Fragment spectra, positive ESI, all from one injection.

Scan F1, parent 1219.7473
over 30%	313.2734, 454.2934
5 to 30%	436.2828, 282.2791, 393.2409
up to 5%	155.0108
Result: No confident match or formula. Elutes at 307 s.

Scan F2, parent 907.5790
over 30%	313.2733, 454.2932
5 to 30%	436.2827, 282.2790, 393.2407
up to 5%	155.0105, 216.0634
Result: Ion formula C42H89N2O14P2+; adduct and structure open. Elutes at 307 s.
Peak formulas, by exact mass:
155.0105 = C3H8O5P+
282.2790 = C18H36NO+
313.2733 = C19H37O3+
454.2932 = C21H45NO7P+

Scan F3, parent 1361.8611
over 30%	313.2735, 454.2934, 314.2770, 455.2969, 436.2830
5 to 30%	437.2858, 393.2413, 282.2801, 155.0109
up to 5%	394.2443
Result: Not annotated. Elutes at 308 s.

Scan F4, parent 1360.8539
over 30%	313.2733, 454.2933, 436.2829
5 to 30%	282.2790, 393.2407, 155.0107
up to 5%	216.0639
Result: Not annotated. Elutes at 308 s.

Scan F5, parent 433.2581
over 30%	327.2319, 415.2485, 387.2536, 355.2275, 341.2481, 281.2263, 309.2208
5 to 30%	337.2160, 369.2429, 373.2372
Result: Ion formula C25H37O6+; adduct and structure open. Elutes at 309 s.
Peak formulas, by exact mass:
281.2263 = C21H29+
309.2208 = C22H29O+
327.2319 = C22H31O2+
337.2160 = C23H29O2+ loss of C2H8O4
341.2481 = C23H33O2+ loss of C2H4O4
355.2275 = C23H31O3+ loss of C2H6O3
369.2429 = C24H33O3+ loss of CH2O2 + H2O
373.2372 = C23H33O4+ loss of C2H4O2
387.2536 = C24H35O4+ loss of CH2O2
415.2485 = C25H35O5+ loss of H2O

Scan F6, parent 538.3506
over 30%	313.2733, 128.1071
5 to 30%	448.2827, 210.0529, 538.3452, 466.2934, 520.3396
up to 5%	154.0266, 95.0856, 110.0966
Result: C26H53NO8P+; most likely C26H52NO8P as [M+H]+. No structure assigned. Elutes at 313 s.
Peak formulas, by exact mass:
128.1071 = C7H14NO+
210.0529 = C6H13NO5P+
313.2733 = C19H37O3+
448.2827 = C22H43NO6P+ loss of C4H10O2
466.2934 = C22H45NO7P+ loss of C4H8O
520.3396 = C26H51NO7P+ loss of H2O
538.3452 = precursor

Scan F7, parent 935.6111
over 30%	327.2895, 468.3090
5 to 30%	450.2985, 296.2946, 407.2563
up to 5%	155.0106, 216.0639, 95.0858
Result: Ion formula C44H93N2O14P2+; adduct and structure open. Elutes at 314 s.
Peak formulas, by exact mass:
155.0106 = C3H8O5P+
296.2946 = C19H38NO+
327.2895 = C20H39O3+

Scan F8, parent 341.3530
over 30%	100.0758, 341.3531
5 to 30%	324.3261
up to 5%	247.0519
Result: C21H45N2O+; most likely C21H44N2O as [M+H]+. No structure assigned. Likely class: Carboxylic acids and derivatives. Elutes at 316 s.
Ranked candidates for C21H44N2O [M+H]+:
CCCCCCCCCCCCCCCCNCCCNC(C)=O (in silico): 0.21
other: 0.79
Peak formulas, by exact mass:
100.0758 = C5H10NO+
324.3261 = C21H42NO+ loss of NH3
341.3531 = precursor

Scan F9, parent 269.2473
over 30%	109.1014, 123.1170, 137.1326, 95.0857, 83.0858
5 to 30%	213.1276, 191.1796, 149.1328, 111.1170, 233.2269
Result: C17H33O2+; most likely C17H32O2 as [M+H]+. No structure assigned. Elutes at 320 s.
Peak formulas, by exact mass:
83.0858 = C6H11+
95.0857 = C7H11+
109.1014 = C8H13+
111.1170 = C8H15+
123.1170 = C9H15+
137.1326 = C10H17+
191.1796 = C14H23+ loss of C3H10O2
233.2269 = C17H29+ loss of 2 H2O

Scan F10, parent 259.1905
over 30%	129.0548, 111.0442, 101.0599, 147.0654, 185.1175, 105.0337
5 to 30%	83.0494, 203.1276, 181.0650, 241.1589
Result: Level 2: dibutyladipate | C14H26O4 | [M+H]+ | CCCCOC(=O)CCCCC(=O)OCCCC A positional isomer or stereoisomer could give the same spectrum. Elutes at 320 s.
Peak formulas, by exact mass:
83.0494 = C5H7O+
101.0599 = C5H9O2+ (piece *C(=O)OCCCC)
105.0337 = C7H5O+
111.0442 = C6H7O2+
129.0548 = C6H9O3+
147.0654 = C6H11O4+
185.1175 = C10H17O3+ (piece *C(=O)CCCCC(=O)OCCCC)
203.1276 = C10H19O4+ (piece *OC(=O)CCCCC(=O)OCCCC)

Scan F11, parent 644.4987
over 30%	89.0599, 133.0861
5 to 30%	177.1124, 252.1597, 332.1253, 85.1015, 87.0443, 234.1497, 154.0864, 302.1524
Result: Ion formula C32H70NO11+; adduct and structure open. Elutes at 320 s.
Peak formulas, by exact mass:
85.1015 = C6H13+
87.0443 = C4H7O2+
89.0599 = C4H9O2+
133.0861 = C6H13O3+
154.0864 = C8H12NO2+
177.1124 = C8H17O4+
234.1497 = C14H20NO2+
252.1597 = C14H22NO3+

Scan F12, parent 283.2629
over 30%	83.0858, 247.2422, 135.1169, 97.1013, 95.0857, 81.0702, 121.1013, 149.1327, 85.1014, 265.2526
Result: Ion formula C18H35O2+; adduct and structure open. Possibly formed in the source. Elutes at 324 s.
Peak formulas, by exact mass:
81.0702 = C6H9+
83.0858 = C6H11+
85.1014 = C6H13+
95.0857 = C7H11+
97.1013 = C7H13+
121.1013 = C9H13+
135.1169 = C10H15+
149.1327 = C11H17+
247.2422 = C18H31+ loss of 2 H2O
265.2526 = C18H33O+ loss of H2O

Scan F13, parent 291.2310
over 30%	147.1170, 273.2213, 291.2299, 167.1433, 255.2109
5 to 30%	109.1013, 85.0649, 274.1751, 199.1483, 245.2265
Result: C19H30O2, [M+H]+: Androsterone or an isomer (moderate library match). C12CCC3(C)C(=O)CCC3C1CCC1CC(O)CCC12C The spectrum does not separate it from Dihydrotestosterone (CC12CCC3C(CCC4CC(=O)CCC43C)C1CCC2O). Elutes at 327 s.
Peak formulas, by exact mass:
109.1013 = C8H13+
147.1170 = C11H15+
255.2109 = C19H27+ loss of 2 H2O
273.2213 = C19H29O+ loss of H2O
291.2299 = precursor

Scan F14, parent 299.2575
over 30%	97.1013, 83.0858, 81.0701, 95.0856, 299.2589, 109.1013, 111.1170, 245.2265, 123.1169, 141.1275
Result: Ion formula C18H35O3+; adduct and structure open. Elutes at 328 s.
Peak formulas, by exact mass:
81.0701 = C6H9+
83.0858 = C6H11+
95.0856 = C7H11+
97.1013 = C7H13+
109.1013 = C8H13+
111.1170 = C8H15+
123.1169 = C9H15+
141.1275 = C9H17O+
245.2265 = C18H29+ loss of 3 H2O
299.2589 = precursor

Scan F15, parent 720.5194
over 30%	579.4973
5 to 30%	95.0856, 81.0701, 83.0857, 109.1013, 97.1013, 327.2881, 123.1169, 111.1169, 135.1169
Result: Ion formula C38H75NO9P+; adduct and structure open. Likely class: Glycerophospholipids. Elutes at 328 s.
Peak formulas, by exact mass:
81.0701 = C6H9+
83.0857 = C6H11+
95.0856 = C7H11+
97.1013 = C7H13+
109.1013 = C8H13+
111.1169 = C8H15+
123.1169 = C9H15+
135.1169 = C10H15+
327.2881 = C20H39O3+
579.4973 = C36H67O5+

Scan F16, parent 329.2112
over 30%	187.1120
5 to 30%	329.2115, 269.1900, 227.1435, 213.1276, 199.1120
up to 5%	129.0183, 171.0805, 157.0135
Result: C21H29O3+; most likely C21H28O3 as [M+H]+. No structure assigned. Elutes at 328 s.
Ranked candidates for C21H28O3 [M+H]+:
methyl 7-oxodehydroabietate, COC(=O)C1(C)CCCC2(C)c3ccc(C(C)C)cc3C(=O)CC12: 0.49
COC(=O)C1(C)CCCC2(C)c3cc(O)c(C(C)C)cc3C=CC12: 0.14
C=C(C)c1cc(O)cc2c1CCC1C(C)(C(=O)OC)CCCC21C: 0.06
other: 0.31
Peak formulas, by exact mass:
171.0805 = C12H11O+
187.1120 = C13H15O+
199.1120 = C14H15O+
213.1276 = C15H17O+
227.1435 = C16H19O+
269.1900 = C19H25O+ loss of C2H4O2
329.2115 = precursor

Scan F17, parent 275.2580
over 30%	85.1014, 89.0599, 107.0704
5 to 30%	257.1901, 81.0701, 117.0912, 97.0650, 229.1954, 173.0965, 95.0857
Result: C16H35O3+; most likely C16H34O3 as [M+H]+. No structure assigned. Elutes at 332 s.
Peak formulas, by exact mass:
81.0701 = C6H9+
85.1014 = C6H13+
95.0857 = C7H11+
97.0650 = C6H9O+
107.0704 = C4H11O3+
117.0912 = C6H13O2+

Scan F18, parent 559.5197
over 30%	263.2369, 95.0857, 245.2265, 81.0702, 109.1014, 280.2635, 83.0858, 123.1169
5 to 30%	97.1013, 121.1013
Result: Ion formula C36H67N2O2+; adduct and structure open. Elutes at 333 s.
Peak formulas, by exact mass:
81.0702 = C6H9+
83.0858 = C6H11+
95.0857 = C7H11+
97.1013 = C7H13+
109.1014 = C8H13+
121.1013 = C9H13+
123.1169 = C9H15+
245.2265 = C18H29+
263.2369 = C18H31O+
280.2635 = C18H34NO+

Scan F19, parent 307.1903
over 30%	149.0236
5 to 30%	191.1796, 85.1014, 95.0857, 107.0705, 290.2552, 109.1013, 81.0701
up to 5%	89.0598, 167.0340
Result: Ion formula C18H27O4+; adduct and structure open. Elutes at 335 s.
Peak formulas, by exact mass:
81.0701 = C6H9+
85.1014 = C6H13+
95.0857 = C7H11+
107.0705 = C4H11O3+
109.1013 = C8H13+
149.0236 = C8H5O3+
191.1796 = C14H23+

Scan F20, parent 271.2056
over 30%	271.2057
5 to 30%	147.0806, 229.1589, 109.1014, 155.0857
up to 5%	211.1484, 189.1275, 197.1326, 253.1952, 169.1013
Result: C19H27O+; most likely C19H26O as [M+H]+. No structure assigned. Elutes at 338 s.
Ranked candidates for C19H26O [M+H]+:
CC(C)c1ccc2c(c1)C(=O)CC1C(C)CCCC21C (in silico): 0.18
1,1,4a-trimethyl-7-propan-2-yl-3,4-dihydro-2H-fluoren-9-ol, CC(C)c1ccc2c(c1)C(O)=C1C(C)(C)CCCC12C: 0.05
other: 0.77
Peak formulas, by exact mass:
109.1014 = C8H13+
147.0806 = C10H11O+
155.0857 = C12H11+
169.1013 = C13H13+
189.1275 = C13H17O+ loss of C6H10
197.1326 = C15H17+ loss of C4H10O
211.1484 = C16H19+ loss of C3H8O
229.1589 = C16H21O+ loss of C3H6
253.1952 = C19H25+ loss of H2O
271.2057 = precursor

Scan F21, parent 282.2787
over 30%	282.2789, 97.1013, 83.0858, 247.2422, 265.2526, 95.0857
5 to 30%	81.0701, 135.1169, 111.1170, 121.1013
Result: Ion formula C18H36NO+; adduct and structure open. Elutes at 341 s.
Peak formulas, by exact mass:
81.0701 = C6H9+
83.0858 = C6H11+
95.0857 = C7H11+
97.1013 = C7H13+
111.1170 = C8H15+
121.1013 = C9H13+
135.1169 = C10H15+
247.2422 = C18H31+ loss of H2O + NH3
265.2526 = C18H33O+ loss of NH3
282.2789 = precursor

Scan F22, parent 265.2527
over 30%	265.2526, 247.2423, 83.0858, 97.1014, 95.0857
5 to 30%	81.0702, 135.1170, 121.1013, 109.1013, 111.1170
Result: Ion formula C18H33O+; adduct and structure open. Likely class: Fatty Acyls. Elutes at 341 s.
Peak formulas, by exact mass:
81.0702 = C6H9+
83.0858 = C6H11+
95.0857 = C7H11+
97.1014 = C7H13+
109.1013 = C8H13+
111.1170 = C8H15+
121.1013 = C9H13+
135.1170 = C10H15+
247.2423 = C18H31+ loss of H2O
265.2526 = precursor

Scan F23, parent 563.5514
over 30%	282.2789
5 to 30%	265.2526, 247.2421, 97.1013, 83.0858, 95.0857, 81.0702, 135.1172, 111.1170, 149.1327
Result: Ion formula C36H71N2O2+; adduct and structure open. Elutes at 342 s.
Peak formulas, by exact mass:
81.0702 = C6H9+
83.0858 = C6H11+
95.0857 = C7H11+
97.1013 = C7H13+
111.1170 = C8H15+
135.1172 = C10H15+
149.1327 = C11H17+
247.2421 = C18H31+
265.2526 = C18H33O+
282.2789 = C18H36NO+

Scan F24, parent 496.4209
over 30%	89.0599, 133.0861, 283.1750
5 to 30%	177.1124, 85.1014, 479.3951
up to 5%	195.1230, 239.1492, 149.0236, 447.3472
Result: C26H58NO7+; most likely C26H54O7 as [M+NH4]+. No structure assigned. Elutes at 342 s.
Ranked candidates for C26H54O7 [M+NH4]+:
3,6,9,12,15,18-Hexaoxadotriacontan-1-ol, CCCCCCCCCCCCCCOCCOCCOCCOCCOCCOCCO: 0.30
CCCCCCCCCCCCC(C)OCCOCCOCCOCCOCCOCCO (in silico): 0.07
other: 0.63
Peak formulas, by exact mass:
85.1014 = C6H13+
283.1750 = C12H27O7+
479.3951 = C26H55O7+ loss of NH3

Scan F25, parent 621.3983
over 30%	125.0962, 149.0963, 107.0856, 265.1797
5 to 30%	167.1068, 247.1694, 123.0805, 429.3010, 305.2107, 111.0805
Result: Ion formula C35H57O9+; adduct and structure open. Elutes at 343 s.
Peak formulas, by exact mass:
107.0856 = C8H11+
111.0805 = C7H11O+
123.0805 = C8H11O+
125.0962 = C8H13O+
149.0963 = C10H13O+
167.1068 = C10H15O2+
247.1694 = C16H23O2+
265.1797 = C16H25O3+
305.2107 = C19H29O3+
429.3010 = C27H41O4+

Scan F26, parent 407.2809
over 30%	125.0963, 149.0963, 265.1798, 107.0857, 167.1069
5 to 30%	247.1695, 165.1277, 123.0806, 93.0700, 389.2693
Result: Ion formula C24H39O5+; adduct and structure open. Possibly formed in the source. Elutes at 344 s.
Peak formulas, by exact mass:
93.0700 = C7H9+
107.0857 = C8H11+
123.0806 = C8H11O+
125.0963 = C8H13O+
149.0963 = C10H13O+
165.1277 = C11H17O+
167.1069 = C10H15O2+
247.1695 = C16H23O2+
265.1798 = C16H25O3+
389.2693 = C24H37O4+ loss of H2O

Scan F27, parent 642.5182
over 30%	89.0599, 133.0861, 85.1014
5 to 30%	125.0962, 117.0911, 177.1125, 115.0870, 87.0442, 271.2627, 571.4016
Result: C33H72NO10+; most likely C33H68O10 as [M+NH4]+. No structure assigned. Elutes at 345 s.
Ranked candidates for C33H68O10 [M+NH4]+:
CCCCCCCCCCCCCCCOCCOCCOCCOCCOCCOCCOCCOCCOCCO: 0.48
other: 0.52
Peak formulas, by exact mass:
85.1014 = C6H13+
87.0442 = C4H7O2+
89.0599 = C4H9O2+
117.0911 = C6H13O2+
125.0962 = C8H13O+
133.0861 = C6H13O3+
177.1125 = C8H17O4+
271.2627 = C17H35O2+

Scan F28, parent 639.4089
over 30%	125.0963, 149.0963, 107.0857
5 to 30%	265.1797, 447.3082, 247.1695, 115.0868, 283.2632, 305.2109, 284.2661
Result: Ion formula C35H59O10+; adduct and structure open. Elutes at 345 s.
Peak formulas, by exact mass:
107.0857 = C8H11+
125.0963 = C8H13O+
149.0963 = C10H13O+
247.1695 = C16H23O2+
265.1797 = C16H25O3+
283.2632 = C18H35O2+
305.2109 = C19H29O3+

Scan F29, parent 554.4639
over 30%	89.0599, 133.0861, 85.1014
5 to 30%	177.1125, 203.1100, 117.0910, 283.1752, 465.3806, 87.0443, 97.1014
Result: C29H64NO8+; most likely C29H60O8 as [M+NH4]+. No structure assigned. Likely class: Organooxygen compounds. Elutes at 346 s.
Ranked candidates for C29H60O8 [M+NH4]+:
CCCCCCCCCCCCCCCOCCOCCOCCOCCOCCOCCOCCO: 0.48
other: 0.52
Peak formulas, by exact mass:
85.1014 = C6H13+
87.0443 = C4H7O2+
97.1014 = C7H13+
117.0910 = C6H13O2+
283.1752 = C12H27O7+
465.3806 = C25H53O7+ loss of C4H11NO

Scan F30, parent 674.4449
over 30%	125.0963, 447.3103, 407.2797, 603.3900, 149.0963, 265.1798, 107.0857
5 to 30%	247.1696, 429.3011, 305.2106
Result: C35H64NO11+; most likely C35H60O11 as [M+NH4]+. No structure assigned. Elutes at 347 s.
Ranked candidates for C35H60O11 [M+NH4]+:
Monensin B, COC(C(C)C(=O)O)C(C)C1OC2(CCC(C)(C3CCC(C)(C4OC(C5OC(O)(CO)C(C)CC5C)CC4C)O3)O2)CC(O)C1C: 0.53
other: 0.47
Peak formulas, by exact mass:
107.0857 = C8H11+
125.0963 = C8H13O+
149.0963 = C10H13O+
247.1696 = C16H23O2+
265.1798 = C16H25O3+
305.2106 = C19H29O3+
407.2797 = C24H39O5+
603.3900 = C35H55O8+ loss of H9NO3

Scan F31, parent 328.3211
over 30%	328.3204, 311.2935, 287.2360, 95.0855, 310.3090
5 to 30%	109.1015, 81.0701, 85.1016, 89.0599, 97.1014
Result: Ion formula C20H42NO2+; adduct and structure open. Likely class: Organonitrogen compounds. Elutes at 348 s.
Peak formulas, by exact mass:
81.0701 = C6H9+
85.1016 = C6H13+
95.0855 = C7H11+
97.1014 = C7H13+
109.1015 = C8H13+
311.2935 = C20H39O2+ loss of NH3
328.3204 = precursor

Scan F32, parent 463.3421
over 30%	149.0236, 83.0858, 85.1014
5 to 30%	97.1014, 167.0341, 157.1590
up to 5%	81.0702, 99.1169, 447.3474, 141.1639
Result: Ion formula C28H47O5+; adduct and structure open. Elutes at 348 s.
Peak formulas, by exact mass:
81.0702 = C6H9+
83.0858 = C6H11+
85.1014 = C6H13+
97.1014 = C7H13+
99.1169 = C7H15+
149.0236 = C8H5O3+
157.1590 = C10H21O+
167.0341 = C8H7O4+

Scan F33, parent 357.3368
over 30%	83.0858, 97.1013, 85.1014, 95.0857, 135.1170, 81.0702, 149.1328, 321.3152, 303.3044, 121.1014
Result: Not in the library, but it fragments like 16-hydroxypalmitic acid (O=C(O)CCCCCCCCCCCCCCCO) offset by +84.0939 = +C6H12. (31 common, 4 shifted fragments) So [M+H]+ of C22H44O3. Reads as C6H12 more (longer chain). The scaffold is a hypothesis. Elutes at 349 s.
Peak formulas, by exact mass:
81.0702 = C6H9+
83.0858 = C6H11+
85.1014 = C6H13+
95.0857 = C7H11+
97.1013 = C7H13+
121.1014 = C9H13+
135.1170 = C10H15+
149.1328 = C11H17+
303.3044 = C22H39+ loss of 3 H2O
321.3152 = C22H41O+ loss of 2 H2O

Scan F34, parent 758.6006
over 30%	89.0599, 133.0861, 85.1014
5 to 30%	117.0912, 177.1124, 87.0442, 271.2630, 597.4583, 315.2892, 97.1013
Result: C39H84NO12+; most likely C39H80O12 as [M+NH4]+. No structure assigned. Likely class: Organooxygen compounds. Elutes at 353 s.
Ranked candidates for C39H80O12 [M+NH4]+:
CCCCCCCCCCCCOCC(C)OCC(C)OCC(C)OCC(C)OCC(C)OCCOCCOCCOCCOCCOCCO: 0.08
CCCCCCCCCCCCCCCCCOCCOCCOCCOCCOCCOCCOCCOCCOCCOCCOCCO: 0.04
other: 0.88
Peak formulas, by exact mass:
85.1014 = C6H13+
87.0442 = C4H7O2+
89.0599 = C4H9O2+
97.1013 = C7H13+
117.0912 = C6H13O2+
133.0861 = C6H13O3+
177.1124 = C8H17O4+
271.2630 = C17H35O2+
315.2892 = C19H39O3+
597.4583 = C31H65O10+

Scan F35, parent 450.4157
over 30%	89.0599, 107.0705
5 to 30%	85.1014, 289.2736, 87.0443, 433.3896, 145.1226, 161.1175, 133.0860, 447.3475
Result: C25H56NO5+; most likely C25H52O5 as [M+NH4]+. No structure assigned. Elutes at 363 s.
Peak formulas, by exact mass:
85.1014 = C6H13+
87.0443 = C4H7O2+
107.0705 = C4H11O3+
145.1226 = C8H17O2+
161.1175 = C8H17O3+
289.2736 = C17H37O3+
433.3896 = C25H53O5+ loss of NH3

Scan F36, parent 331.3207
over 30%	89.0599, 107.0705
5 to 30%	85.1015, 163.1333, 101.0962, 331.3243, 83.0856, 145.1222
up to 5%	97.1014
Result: Ion formula C20H43O3+; adduct and structure open. Likely class: Organooxygen compounds. Elutes at 365 s.
Peak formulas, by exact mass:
83.0856 = C6H11+
85.1015 = C6H13+
101.0962 = C6H13O+
107.0705 = C4H11O3+
145.1222 = C8H17O2+
163.1333 = C8H19O3+
331.3243 = precursor

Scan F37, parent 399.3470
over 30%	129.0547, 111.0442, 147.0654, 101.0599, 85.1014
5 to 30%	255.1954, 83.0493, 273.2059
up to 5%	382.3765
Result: C24H47O4+; most likely C24H46O4 as [M+H]+. No structure assigned. Elutes at 371 s.
Ranked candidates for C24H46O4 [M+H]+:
bis(7-methyloctyl) hexanedioate, CC(C)CCCCCCOC(=O)CCCCC(=O)OCCCCCCC(C)C: 0.20
dinonyl hexanedioate, CCCCCCCCCOC(=O)CCCCC(=O)OCCCCCCCCC: 0.04
other: 0.76
Peak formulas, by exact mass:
83.0493 = C5H7O+
85.1014 = C6H13+
101.0599 = C5H9O2+
111.0442 = C6H7O2+
129.0547 = C6H9O3+
147.0654 = C6H11O4+
255.1954 = C15H27O3+
273.2059 = C15H29O4+

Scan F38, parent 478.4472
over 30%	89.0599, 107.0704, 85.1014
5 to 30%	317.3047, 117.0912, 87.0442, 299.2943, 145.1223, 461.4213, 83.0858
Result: C27H60NO5+; most likely C27H56O5 as [M+NH4]+. No structure assigned. Elutes at 382 s.
Peak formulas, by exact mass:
83.0858 = C6H11+
85.1014 = C6H13+
87.0442 = C4H7O2+
107.0704 = C4H11O3+
117.0912 = C6H13O2+
145.1223 = C8H17O2+
317.3047 = C19H41O3+
461.4213 = C27H57O5+ loss of NH3

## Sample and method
Organism: Amycolatopsis
Acquired on: Q-Exactive
Study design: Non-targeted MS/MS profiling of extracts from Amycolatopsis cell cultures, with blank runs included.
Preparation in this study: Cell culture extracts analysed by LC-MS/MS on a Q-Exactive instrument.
Method: Q-Exactive LC-MS/MS
Material: cell culture extract
Data set: Amycolatopsis Extracts
